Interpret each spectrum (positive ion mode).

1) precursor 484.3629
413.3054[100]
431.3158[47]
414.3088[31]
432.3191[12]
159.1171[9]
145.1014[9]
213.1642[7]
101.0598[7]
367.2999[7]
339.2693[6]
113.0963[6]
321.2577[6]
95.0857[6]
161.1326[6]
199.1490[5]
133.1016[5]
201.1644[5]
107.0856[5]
C27H50NO6+; most likely C27H46O6 as [M+NH4]+. No structure assigned. Class: Steroids and steroid derivatives. Retention time: 4.5 min.
Chance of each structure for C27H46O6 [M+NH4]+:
  CC(CCC(O)C(C)C(=O)O)C1CCC2C3C(O)CC4CC(O)CCC4(C)C3CC(O)C12C 13%
  CC(CCCC(C)(O)C(=O)O)C1CCC2C3C(O)CC4CC(O)CCC4(C)C3CC(O)C12C 11%
  CC(CCC(O)C(C)C(=O)O)C1C(O)CC2C3C(O)CC4CC(O)CCC4(C)C3CCC21C 3%
  none of these 73%
Fragment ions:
  95.0857 = C7H11+
  101.0598 = C5H9O2+
  107.0856 = C8H11+
  113.0963 = C7H13O+
  133.1016 = C10H13+
  145.1014 = C11H13+
  159.1171 = C12H15+
  161.1326 = C12H17+
  199.1490 = C15H19+
  201.1644 = C15H21+
  213.1642 = C16H21+
  321.2577 = C24H33+
  339.2693 = C24H35O+
  367.2999 = C26H39O+
  413.3054 = C27H41O3+
  431.3158 = C27H43O4+

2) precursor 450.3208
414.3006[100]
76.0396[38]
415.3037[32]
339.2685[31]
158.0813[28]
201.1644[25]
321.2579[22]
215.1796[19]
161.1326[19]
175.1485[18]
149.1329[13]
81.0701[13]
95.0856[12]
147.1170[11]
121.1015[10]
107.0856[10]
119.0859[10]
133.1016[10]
Level 2: Glycoursodeoxycholic acid | C26H43NO5 | [M+H]+ | CC(CCC(=O)NCC(=O)O)C1CCC2C3C(O)CC4CC(O)CCC4(C)C3CCC12C Could also be glycodeoxycholic acid (CC(CCC(=O)NCC(=O)O)C1CCC2C3CCC4CC(O)CCC4(C)C3CC(O)C12C). Retention time: 4.3 min.
Fragment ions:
  76.0396 = C2H6NO2+
  81.0701 = C6H9+
  95.0856 = C7H11+
  107.0856 = C8H11+
  119.0859 = C9H11+
  121.1015 = C9H13+
  133.1016 = C10H13+
  147.1170 = C11H15+
  149.1329 = C11H17+
  158.0813 = C7H12NO3+
  161.1326 = C12H17+
  175.1485 = C13H19+
  201.1644 = C15H21+
  215.1796 = C16H23+
  321.2579 = C24H33+
  339.2685 = C24H35O+
  414.3006 = C26H40NO3+

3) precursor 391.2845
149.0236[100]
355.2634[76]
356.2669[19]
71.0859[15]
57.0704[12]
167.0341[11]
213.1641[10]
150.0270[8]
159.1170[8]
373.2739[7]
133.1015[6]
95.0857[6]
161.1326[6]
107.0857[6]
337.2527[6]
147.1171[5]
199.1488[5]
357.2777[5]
Ion formula C24H39O4+; adduct and structure open. Retention time: 4.4 min.
Fragment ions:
  57.0704 = C4H9+
  71.0859 = C5H11+
  95.0857 = C7H11+
  107.0857 = C8H11+
  133.1015 = C10H13+
  147.1171 = C11H15+
  149.0236 = C8H5O3+
  159.1170 = C12H15+
  161.1326 = C12H17+
  167.0341 = C8H7O4+
  199.1488 = C15H19+
  213.1641 = C16H21+
  337.2527 = C24H33O+
  355.2634 = C24H35O2+
  373.2739 = C24H37O3+

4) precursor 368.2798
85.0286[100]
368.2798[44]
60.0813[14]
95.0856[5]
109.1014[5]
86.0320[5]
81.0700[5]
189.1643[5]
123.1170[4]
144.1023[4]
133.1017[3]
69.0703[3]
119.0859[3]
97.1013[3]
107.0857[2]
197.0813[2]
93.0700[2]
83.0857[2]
CAR 14:2, C21H37NO4, [M+H]+; acylcarnitine by its class-specific fragments. The chain is known only by its carbons and double bonds. Retention time: 4.4 min.
Fragment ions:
  60.0813 = C3H10N+
  81.0700 = C6H9+
  85.0286 = C4H5O2+
  95.0856 = C7H11+
  109.1014 = C8H13+
  189.1643 = C14H21+
  368.2798 = C21H38NO4+ precursor

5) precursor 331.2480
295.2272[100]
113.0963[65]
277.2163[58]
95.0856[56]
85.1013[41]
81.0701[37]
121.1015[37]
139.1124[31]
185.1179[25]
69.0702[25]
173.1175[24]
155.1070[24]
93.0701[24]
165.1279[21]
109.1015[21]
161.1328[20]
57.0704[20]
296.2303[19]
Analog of FA 18:1;O2; mass difference +15.9949, +O. Likely C18H34O5, observed as [M+H]+. The formula is firmer than the structure. Retention time: 4.4 min.
Fragment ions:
  57.0704 = C4H9+
  69.0702 = C5H9+
  81.0701 = C6H9+
  85.1013 = C6H13+
  93.0701 = C7H9+
  95.0856 = C7H11+
  109.1015 = C8H13+
  113.0963 = C7H13O+
  121.1015 = C9H13+
  139.1124 = C9H15O+
  161.1328 = C12H17+
  165.1279 = C11H17O+
  277.2163 = C18H29O2+
  295.2272 = C18H31O3+

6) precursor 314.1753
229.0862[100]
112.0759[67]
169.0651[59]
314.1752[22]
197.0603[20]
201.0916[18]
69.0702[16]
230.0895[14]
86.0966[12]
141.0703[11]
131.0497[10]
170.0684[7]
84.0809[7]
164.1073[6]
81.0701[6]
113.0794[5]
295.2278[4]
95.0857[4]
Ion formula C19H24NO3+; adduct and structure open. Retention time: 4.4 min.
Fragment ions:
  69.0702 = C5H9+
  81.0701 = C6H9+
  84.0809 = C5H10N+
  86.0966 = C5H12N+
  95.0857 = C7H11+
  112.0759 = C6H10NO+
  131.0497 = C9H7O+
  141.0703 = C11H9+
  164.1073 = C10H14NO+
  169.0651 = C12H9O+
  197.0603 = C13H9O2+
  201.0916 = C13H13O2+
  229.0862 = C14H13O3+
  314.1752 = C19H24NO3+ precursor

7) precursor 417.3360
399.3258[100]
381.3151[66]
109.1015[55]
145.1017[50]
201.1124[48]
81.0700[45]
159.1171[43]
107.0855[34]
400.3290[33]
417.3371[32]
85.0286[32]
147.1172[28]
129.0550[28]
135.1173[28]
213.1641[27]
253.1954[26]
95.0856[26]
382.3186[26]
Ion formula C27H45O3+; adduct and structure open. Class: Steroids and steroid derivatives. Retention time: 4.4 min.
Fragment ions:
  81.0700 = C6H9+
  85.0286 = C4H5O2+
  95.0856 = C7H11+
  107.0855 = C8H11+
  109.1015 = C8H13+
  129.0550 = C6H9O3+
  135.1173 = C10H15+
  145.1017 = C11H13+
  147.1172 = C11H15+
  159.1171 = C12H15+
  213.1641 = C16H21+
  381.3151 = C27H41O+
  399.3258 = C27H43O2+
  417.3371 = C27H45O3+ precursor

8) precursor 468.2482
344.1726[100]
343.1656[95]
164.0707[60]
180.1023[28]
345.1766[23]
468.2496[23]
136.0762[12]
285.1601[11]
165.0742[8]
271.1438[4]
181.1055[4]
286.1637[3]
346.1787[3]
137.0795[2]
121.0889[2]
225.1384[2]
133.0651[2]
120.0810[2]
Unassigned. Retention time: 4.5 min.

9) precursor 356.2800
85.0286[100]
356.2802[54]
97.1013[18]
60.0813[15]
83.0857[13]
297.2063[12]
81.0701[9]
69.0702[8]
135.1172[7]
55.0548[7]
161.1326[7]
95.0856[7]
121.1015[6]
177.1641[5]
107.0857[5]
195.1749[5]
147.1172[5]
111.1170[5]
Fragments are those of a acylcarnitine. Mass fits CAR 13:1, C20H37NO4, as [M+H]+. The chain is known only by its carbons and double bonds. Retention time: 4.4 min.
Fragment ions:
  55.0548 = C4H7+
  60.0813 = C3H10N+
  69.0702 = C5H9+
  81.0701 = C6H9+
  83.0857 = C6H11+
  85.0286 = C4H5O2+
  95.0856 = C7H11+
  97.1013 = C7H13+
  107.0857 = C8H11+
  111.1170 = C8H15+
  121.1015 = C9H13+
  135.1172 = C10H15+
  147.1172 = C11H15+
  161.1326 = C12H17+
  177.1641 = C13H21+
  195.1749 = C13H23O+
  297.2063 = C17H29O4+
  356.2802 = C20H38NO4+ precursor

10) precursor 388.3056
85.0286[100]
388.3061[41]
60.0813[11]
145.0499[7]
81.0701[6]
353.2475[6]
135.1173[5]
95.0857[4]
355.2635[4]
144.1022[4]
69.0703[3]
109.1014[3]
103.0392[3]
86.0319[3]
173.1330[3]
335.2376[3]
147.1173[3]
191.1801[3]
Lipid: CAR 14:0;O (C21H41NO5, [M+H]+). Retention time: 4.5 min.
Fragment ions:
  60.0813 = C3H10N+
  81.0701 = C6H9+
  85.0286 = C4H5O2+
  135.1173 = C10H15+
  145.0499 = C6H9O4+
  388.3061 = C21H42NO5+ precursor

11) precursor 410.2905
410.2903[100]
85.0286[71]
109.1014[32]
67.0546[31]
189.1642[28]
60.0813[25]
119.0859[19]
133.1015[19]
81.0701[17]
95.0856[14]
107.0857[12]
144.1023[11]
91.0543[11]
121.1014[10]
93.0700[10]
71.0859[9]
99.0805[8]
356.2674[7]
acylcarnitine; CAR 16:3;O; C23H39NO5; [M+H]+. Only the carbons, unsaturation and extra oxygens of the chain are known. Retention time: 4.4 min.
Fragment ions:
  60.0813 = C3H10N+
  67.0546 = C5H7+
  71.0859 = C5H11+
  81.0701 = C6H9+
  85.0286 = C4H5O2+
  91.0543 = C7H7+
  93.0700 = C7H9+
  95.0856 = C7H11+
  99.0805 = C6H11O+
  107.0857 = C8H11+
  109.1014 = C8H13+
  119.0859 = C9H11+
  121.1014 = C9H13+
  133.1015 = C10H13+
  144.1023 = C7H14NO2+
  189.1642 = C14H21+
  410.2903 = C23H40NO5+ precursor

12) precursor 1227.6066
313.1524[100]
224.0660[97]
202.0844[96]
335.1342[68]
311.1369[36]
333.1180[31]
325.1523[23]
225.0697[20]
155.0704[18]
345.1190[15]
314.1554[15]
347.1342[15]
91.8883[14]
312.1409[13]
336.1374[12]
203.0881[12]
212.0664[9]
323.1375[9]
No annotation. Retention time: 4.5 min.

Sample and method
Organism: Homo sapiens
Instrument: Q Exactive
Preparation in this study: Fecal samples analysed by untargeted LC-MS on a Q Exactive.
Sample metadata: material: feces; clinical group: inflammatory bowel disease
Project: IBD Stool Samples Metabolomics
